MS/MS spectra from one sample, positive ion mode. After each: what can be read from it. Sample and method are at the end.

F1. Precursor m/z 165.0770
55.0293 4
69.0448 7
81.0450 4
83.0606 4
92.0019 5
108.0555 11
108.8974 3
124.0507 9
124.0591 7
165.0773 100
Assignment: The ion is C7H9N4O+. RT 194 s. CE 53.
Peak formulas, by exact mass: 55.0293 C2H3N2+; 69.0448 C3H5N2+ loss of C4H4N2O; 81.0450 C4H5N2+ loss of C3H4N2O; 83.0606 C4H7N2+ loss of C3H2N2O; 108.0555 C5H6N3+ loss of C2H3NO; 124.0507 C5H6N3O+ loss of C2H3N; 165.0773 precursor

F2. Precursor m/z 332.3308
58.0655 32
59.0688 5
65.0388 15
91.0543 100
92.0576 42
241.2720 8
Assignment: Benzyl-dimethyl-tetradecylammonium, CCCCCCCCCCCCCC[N+](C)(C)Cc1ccccc1 or a close isomer (C23H42N, [M]+). RT 184 s. CE 53.
Possible structures for C23H42N [M]+ (probability): Benzyl-dimethyl-tetradecylammonium, CCCCCCCCCCCCCC[N+](C)(C)Cc1ccccc1, p=0.95; not listed, p=0.05
Peak formulas, by exact mass: 58.0655 C3H8N+; 65.0388 C5H5+; 91.0543 C7H7+

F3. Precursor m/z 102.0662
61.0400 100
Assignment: The ion is C3H8N3O+. RT 193 s. CE 53.

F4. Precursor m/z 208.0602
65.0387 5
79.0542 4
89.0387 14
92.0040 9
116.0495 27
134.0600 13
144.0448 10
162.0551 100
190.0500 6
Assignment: C10H10NO4+; most likely C10H9NO4 as [M+H]+. No structure assigned. RT 184 s. CE 53.
Possible structures for C10H9NO4 [M+H]+ (probability): 2-(7-hydroxy-2-oxo-1,3-dihydroindol-3-yl)acetic acid, O=C(O)CC1C(=O)Nc2c(O)cccc21, p=0.14; 2-(6-hydroxy-2-oxo-1,3-dihydroindol-3-yl)acetic acid, O=C(O)CC1C(=O)Nc2cc(O)ccc21, p=0.05; 2-(5-hydroxy-2-oxo-1,3-dihydroindol-3-yl)acetic acid, O=C(O)CC1C(=O)Nc2ccc(O)cc21 (in silico), p=0.03; not listed, p=0.78
Peak formulas, by exact mass: 65.0387 C5H5+; 79.0542 C6H7+; 89.0387 C7H5+; 116.0495 C8H6N+ loss of C2H4O4; 134.0600 C8H8NO+ loss of C2H2O3; 144.0448 C9H6NO+ loss of CH2O2 + H2O; 162.0551 C9H8NO2+ loss of CH2O2; 190.0500 C10H8NO3+ loss of H2O

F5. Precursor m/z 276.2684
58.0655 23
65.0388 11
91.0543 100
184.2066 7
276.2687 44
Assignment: The ion is C19H34N+. RT 194 s. CE 53.
Peak formulas, by exact mass: 58.0655 C3H8N+; 65.0388 C5H5+; 91.0543 C7H7+; 184.2066 C12H26N+ loss of C7H8; 276.2687 precursor

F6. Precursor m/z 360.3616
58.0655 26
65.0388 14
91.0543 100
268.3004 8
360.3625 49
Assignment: Cetalkonium, CCCCCCCCCCCCCCCC[N+](C)(C)Cc1ccccc1 or a close isomer (C25H46N, [M]+). Likely class: Benzene and substituted derivatives. RT 187 s. CE 53.
Possible structures for C25H46N [M]+ (probability): Cetalkonium, CCCCCCCCCCCCCCCC[N+](C)(C)Cc1ccccc1, p=0.96; not listed, p=0.04
Peak formulas, by exact mass: 58.0655 C3H8N+; 65.0388 C5H5+; 91.0543 C7H7+; 268.3004 C18H38N+ loss of C7H8; 360.3625 precursor

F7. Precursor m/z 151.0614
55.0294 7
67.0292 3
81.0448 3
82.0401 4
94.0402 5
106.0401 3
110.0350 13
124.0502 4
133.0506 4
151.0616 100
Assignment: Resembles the [M+H]+ spectrum of 1-Methylxanthine (Cn1c(=O)[nH]c2[nH]cnc2c1=O, m/z 167.0564); the precursor differs by -O. That gives C6H6N4O ([M+H]+). The scaffold is a hypothesis. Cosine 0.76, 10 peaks. RT 196 s. CE 53.
Peak formulas, by exact mass: 55.0294 C2H3N2+ loss of C4H4N2O; 67.0292 C3H3N2+ loss of C3H4N2O; 81.0448 C4H5N2+ loss of C2H2N2O; 82.0401 C3H4N3+ loss of C3H3NO; 94.0402 C4H4N3+ loss of C2H3NO; 106.0401 C5H4N3+ loss of CH3NO; 110.0350 C4H4N3O+ loss of C2H3N; 124.0502 C5H6N3O+ loss of HCN; 133.0506 C6H5N4+ loss of H2O; 151.0616 precursor

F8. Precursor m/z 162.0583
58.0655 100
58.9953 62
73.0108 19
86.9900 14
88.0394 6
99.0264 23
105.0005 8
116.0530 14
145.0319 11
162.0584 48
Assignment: The ion is C6H12NO2S+. RT 183 s. CE 53.
Peak formulas, by exact mass: 58.0655 C3H8N+; 58.9953 C2H3S+; 73.0108 C3H5S+ loss of C3H7NO2; 86.9900 C3H3OS+ loss of C3H9NO; 88.0394 C3H6NO2+ loss of C3H6S; 99.0264 C5H7S+ loss of CH5NO2; 105.0005 C3H5O2S+ loss of C3H7N; 116.0530 C5H10NS+ loss of CH2O2; 145.0319 C6H9O2S+ loss of NH3; 162.0584 precursor

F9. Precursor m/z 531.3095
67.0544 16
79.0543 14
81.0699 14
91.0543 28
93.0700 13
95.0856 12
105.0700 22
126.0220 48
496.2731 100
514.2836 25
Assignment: Ion formula probably C26H47N2O7S+. This ion alone may not settle the call. RT 184 s. CE 53.
Peak formulas, by exact mass: 67.0544 C5H7+; 79.0543 C6H7+; 81.0699 C6H9+; 91.0543 C7H7+; 93.0700 C7H9+; 95.0856 C7H11+; 105.0700 C8H9+; 126.0220 C2H8NO3S+; 496.2731 C26H42NO6S+ loss of H2O + NH3; 514.2836 C26H44NO7S+ loss of NH3

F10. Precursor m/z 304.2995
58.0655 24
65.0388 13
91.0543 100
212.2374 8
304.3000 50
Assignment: Benzododecinium, CCCCCCCCCCCC[N+](C)(C)Cc1ccccc1 or a close isomer (C21H38N, [M]+). RT 193 s. CE 53.
Possible structures for C21H38N [M]+ (probability): Benzododecinium, CCCCCCCCCCCC[N+](C)(C)Cc1ccccc1, p=0.97; not listed, p=0.03
Peak formulas, by exact mass: 58.0655 C3H8N+; 65.0388 C5H5+; 91.0543 C7H7+; 212.2374 C14H30N+ loss of C7H8; 304.3000 precursor

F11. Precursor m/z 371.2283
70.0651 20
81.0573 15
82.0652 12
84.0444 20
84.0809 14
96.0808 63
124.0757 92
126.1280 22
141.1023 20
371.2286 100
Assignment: C17H31N4O5+ fits the precursor and fragments; [M+H]+ of C17H30N4O5. Structure not assigned. RT 194 s. CE 53.
Peak formulas, by exact mass: 70.0651 C4H8N+; 82.0652 C5H8N+; 84.0444 C4H6NO+; 84.0809 C5H10N+; 96.0808 C6H10N+; 124.0757 C7H10NO+; 126.1280 C8H16N+; 141.1023 C7H13N2O+; 371.2286 precursor

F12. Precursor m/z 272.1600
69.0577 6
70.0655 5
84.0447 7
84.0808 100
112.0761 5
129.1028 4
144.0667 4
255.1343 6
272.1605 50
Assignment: C12H22N3O4+ fits the precursor and fragments; [M+H]+ of C12H21N3O4. Structure not assigned. RT 181 s. CE 53.
Peak formulas, by exact mass: 70.0655 C4H8N+; 84.0447 C4H6NO+; 84.0808 C5H10N+; 112.0761 C6H10NO+; 129.1028 C6H13N2O+; 255.1343 C12H19N2O4+ loss of NH3; 272.1605 precursor

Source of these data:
Species: Mus musculus
Mass spectrometer: Thermo Q Exactive Orbitrap
Material: duodenum intestinal content
Treatment: intracerebroventricular leptin
Dose: 3 µg per mouse
Time: 4 h after injection
This injection: sample source: Intestinal content; chromatography: HILIC; Merck SeQuant ZIC-HILIC (150 x 2.1 mm, 5 µm)
Data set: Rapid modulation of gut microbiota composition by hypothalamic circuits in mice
